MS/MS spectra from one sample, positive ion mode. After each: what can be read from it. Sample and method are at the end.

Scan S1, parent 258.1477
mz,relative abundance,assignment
130.065,4,C9H8N+ (C7H12O2 lost)
132.044,3,C8H6NO+ (C8H14O lost)
144.080,6,C10H10N+ (C6H10O2 lost)
158.059,11,C10H8NO+ (C6H12O lost)
159.067,11,C10H9NO+•
162.054,2,C9H8NO2+ (C7H12 lost)
172.076,5,C11H10NO+ (C5H10O lost)
173.082,4,C11H11NO+•
175.061,3,
176.068,2,
184.075,10,C12H10NO+ (C4H10O lost)
198.091,10,C13H12NO+ (C3H8O lost)
212.104,4,
258.148,100,C16H20NO2+ (precursor)
Interpretation: Formula C16H19NO2 ([M+H]+), rings plus double bonds: 8. No structure assigned. Eluted at 507 s.

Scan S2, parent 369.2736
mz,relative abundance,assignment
84.080,13,C5H10N+
97.064,14,C6H9O+
107.085,3,
113.059,15,C6H9O2+
125.059,100,C7H9O2+
126.062,5,
130.086,3,
147.112,5,C6H15N2O2+
163.147,3,
223.169,30,C14H23O2+ (C6H14N2O2 lost)
224.172,4,
351.263,29,C20H35N2O3+ (H2O lost)
352.266,6,
369.273,59,C20H37N2O4+ (precursor)
Interpretation: Ion C20H37N2O4+, likely [M+H]+ of C20H36N2O4; structure open. Eluted at 508 s.

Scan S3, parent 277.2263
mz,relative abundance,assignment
121.075,4,C7H9N2+ (C10H20O lost)
133.075,10,C8H9N2+ (C9H20O lost)
134.082,5,
135.091,4,C8H11N2+ (C9H18O lost)
147.091,29,C9H11N2+ (C8H18O lost)
148.098,11,C9H12N2+•
151.086,4,C8H11N2O+ (C9H18 lost)
152.094,4,C8H12N2O+•
161.107,7,C10H13N2+ (C7H16O lost)
162.114,7,C10H14N2+•
165.101,16,C9H13N2O+ (C8H16 lost)
166.109,12,C9H14N2O+•
173.107,4,
175.122,6,C11H15N2+ (C6H14O lost)
191.117,5,C11H15N2O+ (C6H14 lost)
192.124,5,C11H16N2O+•
259.216,8,C17H27N2+ (H2O lost)
277.226,100,C17H29N2O+ (precursor)
Interpretation: The ion is C17H29N2O+. Eluted at 511 s.

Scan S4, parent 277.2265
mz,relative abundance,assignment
121.075,5,C7H9N2+ (C10H20O lost)
133.075,12,C8H9N2+ (C9H20O lost)
134.083,5,C8H10N2+•
135.090,3,C8H11N2+ (C9H18O lost)
147.091,28,C9H11N2+ (C8H18O lost)
148.098,11,C9H12N2+•
151.086,4,C8H11N2O+ (C9H18 lost)
152.093,4,C8H12N2O+•
161.107,8,C10H13N2+ (C7H16O lost)
162.114,7,C10H14N2+•
165.102,16,C9H13N2O+ (C8H16 lost)
166.109,13,C9H14N2O+•
173.106,5,
175.122,6,C11H15N2+ (C6H14O lost)
191.117,6,C11H15N2O+ (C6H14 lost)
192.124,5,C11H16N2O+•
259.216,8,C17H27N2+ (H2O lost)
277.226,100,C17H29N2O+ (precursor)
Interpretation: The ion is C17H29N2O+. Eluted at 512 s.

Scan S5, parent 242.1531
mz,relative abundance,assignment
95.086,7,
109.101,3,
130.065,3,C9H8N+ (C7H12O lost)
158.060,5,C10H8NO+ (C6H12 lost)
159.067,74,C10H9NO+•
160.071,10,
172.076,13,C11H10NO+ (C5H10 lost)
173.083,9,C11H11NO+•
183.067,3,
183.173,4,
184.075,18,C12H10NO+ (C4H10 lost)
185.082,8,
186.091,4,C12H12NO+ (C4H8 lost)
198.090,13,C13H12NO+ (C3H8 lost)
199.098,4,
240.137,3,
242.153,100,C16H20NO+ (precursor)
Interpretation: [M+H]+, C16H19NO, c1ccc2[nH]c(CC=CCCCC)cc(=O)c2c1, 2-(hept-2-en-1-yl)quinolin-4(1H)-one [level 2]. Eluted at 512 s.

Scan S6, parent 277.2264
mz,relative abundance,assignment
121.075,6,C7H9N2+ (C10H20O lost)
133.075,11,C8H9N2+ (C9H20O lost)
134.083,5,C8H10N2+•
135.090,3,C8H11N2+ (C9H18O lost)
147.091,28,C9H11N2+ (C8H18O lost)
148.098,11,
151.086,5,C8H11N2O+ (C9H18 lost)
152.094,4,C8H12N2O+•
161.106,8,C10H13N2+ (C7H16O lost)
162.114,7,C10H14N2+•
165.101,16,C9H13N2O+ (C8H16 lost)
166.109,14,C9H14N2O+•
173.106,5,
175.122,6,C11H15N2+ (C6H14O lost)
191.117,6,C11H15N2O+ (C6H14 lost)
192.124,5,C11H16N2O+•
259.216,8,C17H27N2+ (H2O lost)
277.226,100,C17H29N2O+ (precursor)
Interpretation: The ion is C17H29N2O+. Eluted at 514 s.

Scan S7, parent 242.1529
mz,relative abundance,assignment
81.069,4,C6H9+ (C10H11NO lost)
95.085,7,C7H11+ (C9H9NO lost)
109.100,5,C8H13+ (C8H7NO lost)
158.061,4,
159.067,63,C10H9NO+•
160.071,9,
165.164,6,
172.075,11,C11H10NO+ (C5H10 lost)
173.082,9,C11H11NO+•
183.068,5,
183.174,10,
184.075,16,C12H10NO+ (C4H10 lost)
185.082,5,
186.092,4,
198.091,9,C13H12NO+ (C3H8 lost)
240.137,8,
242.153,100,C16H20NO+ (precursor)
Interpretation: The ion is C16H20NO+. Likely class: Quinolines and derivatives. Eluted at 514 s.

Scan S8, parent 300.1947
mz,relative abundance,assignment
159.067,4,
173.083,5,
174.090,8,C11H12NO+ (C8H14O lost)
183.067,32,C12H9NO+•
184.074,20,C12H10NO+ (C7H16O lost)
185.079,4,
186.091,12,C12H12NO+ (C7H14O lost)
196.076,7,
197.083,47,C13H11NO+•
198.090,21,C13H12NO+ (C6H14O lost)
210.091,11,
211.098,13,C14H13NO+•
212.104,4,
240.138,100,C16H18NO+ (C3H8O lost)
241.141,14,
282.185,63,C19H24NO+ (H2O lost)
283.187,11,
300.196,53,C19H26NO2+ (precursor)
Interpretation: Ion C19H26NO2+, likely [M+H]+ of C19H25NO2; structure open. Likely class: Quinolines and derivatives. Eluted at 518 s.

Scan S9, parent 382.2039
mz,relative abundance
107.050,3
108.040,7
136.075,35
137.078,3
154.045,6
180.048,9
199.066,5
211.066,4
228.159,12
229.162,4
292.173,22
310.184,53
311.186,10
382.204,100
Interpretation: Unassigned. Eluted at 518 s.

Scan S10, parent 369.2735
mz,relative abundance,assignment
84.080,11,C5H10N+
97.064,16,C6H9O+
107.086,5,C8H11+
113.059,12,C6H9O2+
125.059,100,C7H9O2+
126.062,8,
130.087,5,
147.113,7,C6H15N2O2+
223.168,27,C14H23O2+ (C6H14N2O2 lost)
228.159,6,C12H22NO3+ (C8H15NO lost)
312.038,6,
351.262,23,C20H35N2O3+ (H2O lost)
369.274,45,C20H37N2O4+ (precursor)
Interpretation: Ion C20H37N2O4+, likely [M+H]+ of C20H36N2O4; structure open. Eluted at 520 s.

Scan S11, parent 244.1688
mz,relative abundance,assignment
120.080,6,C8H10N+ (C8H12O lost)
154.073,2,
159.067,53,C10H9NO+•
160.072,9,
172.075,12,C11H10NO+ (C5H12 lost)
173.081,5,
184.075,5,
198.091,3,
242.153,19,
244.169,100,C16H22NO+ (precursor)
Interpretation: C16H21NO, seen as [M+H]+; assigned to HHQ, CCCCCCCc1cc(=O)c2ccccc2[nH]1. Likely class: Quinolines and derivatives. Eluted at 521 s.
Ranked candidates for C16H21NO [M+H]+: HHQ, CCCCCCCc1cc(=O)c2ccccc2[nH]1 (0.96); something else (0.04)

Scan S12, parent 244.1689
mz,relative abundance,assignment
70.065,2,
120.081,6,C8H10N+ (C8H12O lost)
154.073,2,
158.060,2,
159.067,60,C10H9NO+•
160.072,8,
172.075,14,C11H10NO+ (C5H12 lost)
173.082,7,C11H11NO+•
184.076,3,
198.088,2,
242.153,16,
244.169,100,C16H22NO+ (precursor)
Interpretation: C16H21NO, seen as [M+H]+; assigned to HHQ, CCCCCCCc1cc(=O)c2ccccc2[nH]1. Eluted at 522 s.
Ranked candidates for C16H21NO [M+H]+: HHQ, CCCCCCCc1cc(=O)c2ccccc2[nH]1 (0.97); something else (0.03)

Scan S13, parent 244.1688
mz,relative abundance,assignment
98.060,3,C5H8NO+ (C11H14 lost)
120.080,7,C8H10N+ (C8H12O lost)
130.066,2,
144.080,4,C10H10N+ (C6H12O lost)
154.073,3,
159.067,41,C10H9NO+•
160.072,9,
172.076,13,C11H10NO+ (C5H12 lost)
173.083,22,C11H11NO+•
174.087,3,
184.075,2,
186.090,4,C12H12NO+ (C4H10 lost)
198.091,2,
242.153,11,
244.169,100,C16H22NO+ (precursor)
Interpretation: Ion C16H22NO+, likely [M+H]+ of C16H21NO; structure open. Eluted at 523 s.
Ranked candidates for C16H21NO [M+H]+: 2-hexyl-1-methylquinolin-4-one, CCCCCCc1cc(=O)c2ccccc2n1C (0.17); 3-hexyl-2-methyl-1H-quinolin-4-one, CCCCCCc1c(C)[nH]c2ccccc2c1=O (0.06); 2-hexyl-3-methyl-1H-quinolin-4-one, CCCCCCc1[nH]c2ccccc2c(=O)c1C (in silico) (0.06); something else (0.71)

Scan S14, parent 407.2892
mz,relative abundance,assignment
82.065,23,C5H8N+
84.080,68,C5H10N+
97.100,2,
110.060,4,C6H8NO+
130.085,11,C6H12NO2+
134.096,3,C9H12N+
144.080,3,C10H10N+
161.106,18,C10H13N2+
162.092,2,
167.143,5,C11H19O+
179.117,7,C10H15N2O+
278.211,5,C17H28NO2+ (C6H11NO2 lost)
292.226,3,C18H30NO2+ (C5H9NO2 lost)
316.190,3,
344.257,8,C22H34NO2+ (CH5NO2 lost)
361.283,4,C22H37N2O2+ (CH2O2 lost)
389.279,4,C23H37N2O3+ (H2O lost)
407.288,100,C23H39N2O4+ (precursor)
Interpretation: Ion C23H39N2O4+, likely [M+H]+ of C23H38N2O4; structure open. Eluted at 524 s.

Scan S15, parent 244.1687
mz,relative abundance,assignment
98.060,2,C5H8NO+ (C11H14 lost)
109.064,1,
120.080,4,C8H10N+ (C8H12O lost)
130.064,2,C9H8N+ (C7H14O lost)
144.081,7,C10H10N+ (C6H12O lost)
145.086,2,
154.074,2,
159.067,17,C10H9NO+•
160.073,3,
172.075,6,C11H10NO+ (C5H12 lost)
173.083,36,C11H11NO+•
174.087,6,
186.091,4,C12H12NO+ (C4H10 lost)
187.096,2,
198.090,1,
242.154,5,
244.169,100,C16H22NO+ (precursor)
Interpretation: Ion C16H22NO+, likely [M+H]+ of C16H21NO; structure open. Likely class: Quinolines and derivatives. Eluted at 526 s.
Ranked candidates for C16H21NO [M+H]+: 2-hexyl-1-methylquinolin-4-one, CCCCCCc1cc(=O)c2ccccc2n1C (0.17); 3-hexyl-2-methyl-1H-quinolin-4-one, CCCCCCc1c(C)[nH]c2ccccc2c1=O (0.06); 2-hexyl-3-methyl-1H-quinolin-4-one, CCCCCCc1[nH]c2ccccc2c(=O)c1C (in silico) (0.06); something else (0.71)

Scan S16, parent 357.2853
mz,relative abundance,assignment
70.064,14,C4H8N+
72.080,2,C4H10N+
95.086,3,C7H11+
109.100,3,C8H13+
112.086,8,C5H10N3+
114.102,2,C5H12N3+
115.086,5,C5H11N2O+
116.070,16,C5H10NO2+
130.097,5,C5H12N3O+
158.092,16,C6H12N3O2+ (C12H25NO lost)
175.118,11,C6H15N4O2+ (C12H22O lost)
298.237,4,C17H32NO3+ (CH5N3 lost)
340.256,2,
357.284,100,C18H37N4O3+ (precursor)
Interpretation: [M+H]+ of Arg-C12:0 (C18H36N4O3); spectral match. CCCCCCCCCCCC(=O)NC(CCCN=C(N)N)C(=O)O Chain, branch and double-bond positions are not determined. Eluted at 526 s.

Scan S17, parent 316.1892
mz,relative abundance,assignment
144.080,10,C10H10N+ (C9H16O3 lost)
158.059,7,C10H8NO+ (C9H18O2 lost)
172.075,10,C11H10NO+ (C8H16O2 lost)
173.083,33,C11H11NO+•
174.089,7,
183.067,13,C12H9NO+•
184.075,23,C12H10NO+ (C7H16O2 lost)
186.091,18,C12H12NO+ (C7H14O2 lost)
188.071,8,C11H10NO2+ (C8H16O lost)
198.090,24,C13H12NO+ (C6H14O2 lost)
202.086,20,C12H12NO2+ (C7H14O lost)
210.091,35,
224.105,15,
238.123,9,
298.179,100,C19H24NO2+ (H2O lost)
299.183,21,
314.174,7,
316.189,91,C19H26NO3+ (precursor)
Interpretation: Ion C19H26NO3+, likely [M+H]+ of C19H25NO3; structure open. Eluted at 528 s.

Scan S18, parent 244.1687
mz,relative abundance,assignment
120.081,3,C8H10N+ (C8H12O lost)
130.065,2,
144.081,7,C10H10N+ (C6H12O lost)
145.087,2,
159.068,8,C10H9NO+•
160.072,2,
172.075,3,C11H10NO+ (C5H12 lost)
173.083,48,C11H11NO+•
174.087,6,
186.091,6,C12H12NO+ (C4H10 lost)
187.098,2,
242.153,3,
244.169,100,C16H22NO+ (precursor)
Interpretation: Ion C16H22NO+, likely [M+H]+ of C16H21NO; structure open. Likely class: Quinolines and derivatives. Eluted at 529 s.
Ranked candidates for C16H21NO [M+H]+: 2-hexyl-1-methylquinolin-4-one, CCCCCCc1cc(=O)c2ccccc2n1C (0.17); 3-hexyl-2-methyl-1H-quinolin-4-one, CCCCCCc1c(C)[nH]c2ccccc2c1=O (0.06); 2-hexyl-3-methyl-1H-quinolin-4-one, CCCCCCc1[nH]c2ccccc2c(=O)c1C (in silico) (0.06); something else (0.71)

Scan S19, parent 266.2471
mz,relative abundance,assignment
84.080,7,C5H10N+ (C12H22O lost)
96.081,11,C6H10N+ (C11H22O lost)
122.095,3,C8H12N+ (C9H20O lost)
266.247,100,C17H32NO+ (precursor)
Interpretation: The ion is C17H32NO+. Eluted at 530 s.

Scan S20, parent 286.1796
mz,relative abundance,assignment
156.080,6,C11H10N+ (C7H14O2 lost)
159.067,7,
167.142,10,C11H19O+ (C7H5NO lost)
172.075,3,
183.067,54,C12H9NO+•
184.074,45,C12H10NO+ (C6H14O lost)
185.079,8,
196.075,12,
197.082,22,C13H11NO+•
198.089,10,
210.091,11,
211.098,7,
268.169,100,C18H22NO+ (H2O lost)
269.172,19,
284.199,4,
286.179,47,C18H24NO2+ (precursor)
Interpretation: Formula only (level 4): C18H23NO2, [M+H]+. Eluted at 533 s.

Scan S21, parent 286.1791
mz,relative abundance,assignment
156.080,5,C11H10N+ (C7H14O2 lost)
159.067,7,
167.143,6,C11H19O+ (C7H5NO lost)
183.067,54,C12H9NO+•
184.074,44,C12H10NO+ (C6H14O lost)
185.081,7,
196.075,11,
197.082,30,C13H11NO+•
198.089,10,
210.091,11,
211.097,7,
268.169,100,C18H22NO+ (H2O lost)
269.173,18,
286.179,47,C18H24NO2+ (precursor)
Interpretation: Formula C18H23NO2 ([M+H]+), rings plus double bonds: 8. No structure assigned. Eluted at 534 s.

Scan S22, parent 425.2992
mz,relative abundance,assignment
82.065,3,C5H8N+
83.049,6,C5H7O+
84.080,33,C5H10N+
107.085,4,C8H11+
111.043,60,C6H7O2+
121.064,4,C8H9O+
130.086,9,C6H12NO2+
147.114,3,
153.091,9,C9H13O2+
163.147,4,C12H19+
219.174,6,C15H23O+
233.189,5,C16H25O+ (C7H16N2O4 lost)
251.200,28,C16H27O2+ (C7H14N2O3 lost)
252.204,4,
279.194,12,C17H27O3+ (C6H14N2O2 lost)
407.289,31,C23H39N2O4+ (H2O lost)
408.292,7,
425.299,100,C23H41N2O5+ (precursor)
Interpretation: Ion formula probably C23H41N2O5+. Eluted at 542 s.

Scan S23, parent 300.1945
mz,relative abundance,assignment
144.080,4,C10H10N+ (C9H16O2 lost)
145.086,1,
172.075,3,C11H10NO+ (C8H16O lost)
173.083,32,C11H11NO+•
174.054,1,
174.088,5,
184.076,1,
186.091,15,C12H12NO+ (C7H14O lost)
187.098,7,C12H13NO+•
188.103,2,
197.083,4,
198.090,3,
210.090,1,
211.098,2,
215.092,1,
224.108,2,
282.185,4,
300.195,100,C19H26NO2+ (precursor)
Interpretation: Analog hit: HMHQ | CCCCCCCc1nc2ccccc2c(O)c1C | [M+H]+ | delta +42.0106 | +C2H2O. That gives C19H25NO2 ([M+H]+). The link is tentative. Eluted at 543 s.

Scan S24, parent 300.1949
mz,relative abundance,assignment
130.064,2,
144.080,7,C10H10N+ (C9H16O2 lost)
172.076,4,C11H10NO+ (C8H16O lost)
173.083,43,C11H11NO+•
174.055,2,C10H8NO2+ (C9H18 lost)
174.087,5,
186.091,19,C12H12NO+ (C7H14O lost)
187.097,9,
188.104,2,
197.082,6,C13H11NO+•
198.091,4,C13H12NO+ (C6H14O lost)
210.091,2,
211.098,3,
215.093,2,
224.107,2,
230.117,2,C14H16NO2+ (C5H10 lost)
282.185,4,
300.195,100,C19H26NO2+ (precursor)
Interpretation: Ion C19H26NO2+, likely [M+H]+ of C19H25NO2; structure open. Eluted at 544 s.
Ranked candidates for C19H25NO2 [M+H]+: 1-hydroxy-3-methyl-2-[(E)-non-2-enyl]quinolin-4-one, CCCCCCC=CCc1c(C)c(=O)c2ccccc2n1O (0.30); 2-[(E)-1-hydroxynon-2-enyl]-3-methyl-1H-quinolin-4-one, CCCCCCC=CC(O)c1[nH]c2ccccc2c(=O)c1C (0.05); CCCCCCC(=O)CCc1[nH]c2ccccc2c(=O)c1C (in silico) (0.03); something else (0.62)

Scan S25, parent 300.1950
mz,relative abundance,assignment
144.080,6,C10H10N+ (C9H16O2 lost)
145.087,1,
172.075,4,C11H10NO+ (C8H16O lost)
173.083,37,C11H11NO+•
174.087,5,
186.091,19,C12H12NO+ (C7H14O lost)
187.098,8,C12H13NO+•
188.104,2,
197.082,6,C13H11NO+•
198.090,4,C13H12NO+ (C6H14O lost)
210.090,1,
211.098,2,
212.105,1,
215.094,2,
224.107,2,
230.117,1,
282.184,3,C19H24NO+ (H2O lost)
300.195,100,C19H26NO2+ (precursor)
Interpretation: Ion C19H26NO2+, likely [M+H]+ of C19H25NO2; structure open. Likely class: Quinolines and derivatives. Eluted at 545 s.
Ranked candidates for C19H25NO2 [M+H]+: 1-hydroxy-3-methyl-2-[(E)-non-2-enyl]quinolin-4-one, CCCCCCC=CCc1c(C)c(=O)c2ccccc2n1O (0.30); 2-[(E)-1-hydroxynon-2-enyl]-3-methyl-1H-quinolin-4-one, CCCCCCC=CC(O)c1[nH]c2ccccc2c(=O)c1C (0.05); CCCCCCC(=O)CCc1[nH]c2ccccc2c(=O)c1C (in silico) (0.03); something else (0.62)

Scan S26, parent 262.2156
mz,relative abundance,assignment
94.064,5,C6H8N+ (C11H20O lost)
106.066,7,C7H8N+ (C10H20O lost)
117.056,3,
118.065,5,C8H8N+ (C9H20O lost)
120.080,19,C8H10N+ (C9H18O lost)
129.069,8,C10H9+ (C7H19NO lost)
131.073,6,
132.080,7,C9H10N+ (C8H18O lost)
133.088,7,
134.095,6,C9H12N+ (C8H16O lost)
146.096,64,C10H12N+ (C7H16O lost)
147.100,9,
150.090,13,C9H12NO+ (C8H16 lost)
151.098,17,C9H13NO+•
218.189,5,C15H24N+ (C2H4O lost)
232.204,8,C16H26N+ (CH2O lost)
260.164,7,
262.216,100,C17H28NO+ (precursor)
Interpretation: Ion C17H28NO+, likely [M+H]+ of C17H27NO; structure open. Eluted at 547 s.

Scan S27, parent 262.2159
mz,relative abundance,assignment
106.065,6,C7H8N+ (C10H20O lost)
118.064,7,C8H8N+ (C9H20O lost)
120.081,16,C8H10N+ (C9H18O lost)
129.069,8,C10H9+ (C7H19NO lost)
131.074,5,
132.080,6,C9H10N+ (C8H18O lost)
133.088,9,
134.095,4,C9H12N+ (C8H16O lost)
146.096,51,C10H12N+ (C7H16O lost)
147.099,8,
150.091,23,C9H12NO+ (C8H16 lost)
151.099,33,C9H13NO+•
218.189,4,C15H24N+ (C2H4O lost)
232.208,6,
260.164,4,
262.216,100,C17H28NO+ (precursor)
Interpretation: Ion C17H28NO+, likely [M+H]+ of C17H27NO; structure open. Eluted at 550 s.

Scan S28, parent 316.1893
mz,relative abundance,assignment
118.064,3,C8H8N+ (C11H18O3 lost)
130.065,3,C9H8N+ (C10H18O3 lost)
144.080,6,C10H10N+ (C9H16O3 lost)
172.075,10,C11H10NO+ (C8H16O2 lost)
173.082,15,C11H11NO+•
174.088,6,
184.075,5,C12H10NO+ (C7H16O2 lost)
186.091,19,C12H12NO+ (C7H14O2 lost)
187.096,3,
198.090,3,C13H12NO+ (C6H14O2 lost)
200.070,4,C12H10NO2+ (C7H16O lost)
202.085,7,C12H12NO2+ (C7H14O lost)
210.092,4,
214.086,6,C13H12NO2+ (C6H14O lost)
216.101,8,
298.180,7,
314.174,25,
316.190,100,C19H26NO3+ (precursor)
Interpretation: Level 3: related to the [M+H]+ ion of a known compound, CCCCCCCCCc1c(C)c(O)c2ccccc2[n+]1[O-], with +O -H2 (+13.9793 Da). Formula C19H25NO3, [M+H]+. Probably CH2 oxidized to a carbonyl; the site is not known. The scaffold is a hypothesis. Eluted at 550 s.

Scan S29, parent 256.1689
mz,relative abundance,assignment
130.064,2,
144.080,12,C10H10N+ (C7H12O lost)
145.086,3,
172.076,4,C11H10NO+ (C6H12 lost)
173.083,60,C11H11NO+•
174.087,9,
184.075,15,C12H10NO+ (C5H12 lost)
185.079,2,
186.091,6,C12H12NO+ (C5H10 lost)
187.098,2,
198.091,10,C13H12NO+ (C4H10 lost)
199.097,3,
200.105,2,
212.106,3,C14H14NO+ (C3H8 lost)
256.169,100,C17H22NO+ (precursor)
Interpretation: The ion is C17H22NO+. Eluted at 551 s.

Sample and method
Species: Burkholderia thailandensis
Acquired on: impact II
Material: bacterial culture extract
